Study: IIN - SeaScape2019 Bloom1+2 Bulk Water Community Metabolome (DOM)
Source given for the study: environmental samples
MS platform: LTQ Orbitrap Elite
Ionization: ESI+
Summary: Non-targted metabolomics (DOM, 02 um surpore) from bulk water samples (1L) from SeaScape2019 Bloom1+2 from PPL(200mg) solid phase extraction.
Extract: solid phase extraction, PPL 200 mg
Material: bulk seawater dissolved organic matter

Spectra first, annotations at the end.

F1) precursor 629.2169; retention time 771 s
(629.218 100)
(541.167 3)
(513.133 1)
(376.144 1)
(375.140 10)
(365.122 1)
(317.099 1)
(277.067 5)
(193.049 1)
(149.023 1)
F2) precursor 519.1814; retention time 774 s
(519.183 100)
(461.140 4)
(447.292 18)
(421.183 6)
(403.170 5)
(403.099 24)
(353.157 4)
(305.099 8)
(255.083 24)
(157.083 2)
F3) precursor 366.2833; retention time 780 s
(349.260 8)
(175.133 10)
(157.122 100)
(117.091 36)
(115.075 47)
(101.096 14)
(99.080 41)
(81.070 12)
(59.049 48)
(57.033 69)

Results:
F1 (629.2169): C30H38NaO13+; most likely C30H38O13 as [M+Na]+. No structure assigned. (p = 0.96).
Annotated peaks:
149.023 C8H5O3+
193.049 C10H9O4+
277.067 C12H14NaO6+
317.099 C15H18NaO6+
365.122 C18H21O8+
375.140 C18H24NaO7+
629.218 precursor
F2 (519.1814): C24H32NaO11+; most likely C24H32O11 as [M+Na]+. No structure assigned. Likely class: Carboxylic acids and derivatives.
Annotated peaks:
157.083 C6H14NaO3+
255.083 C10H16NaO6+
305.099 C14H18NaO6+
353.157 C16H26NaO7+
403.099 C18H20NaO9+
403.170 C20H28NaO7+
461.140 C21H26NaO10+ loss of C3H6O
519.183 precursor
F3 (366.2833): C18H40NO6+; most likely C18H36O6 as [M+NH4]+. No structure assigned.
Annotated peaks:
57.033 C3H5O+
59.049 C3H7O+
81.070 C6H9+
99.080 C6H11O+
101.096 C6H13O+
115.075 C6H11O2+
117.091 C6H13O2+
157.122 C9H17O2+
175.133 C9H19O3+
Possible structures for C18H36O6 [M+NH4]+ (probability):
38% C=CCOCC(C)OCC(C)OCC(C)OCC(C)OCC(C)O
17% C=CCOC(C)COC(C)COC(C)COC(C)COC(C)CO
16% CC1COC(C)COC(C)COC(C)COC(C)COC(C)CO1
29% other
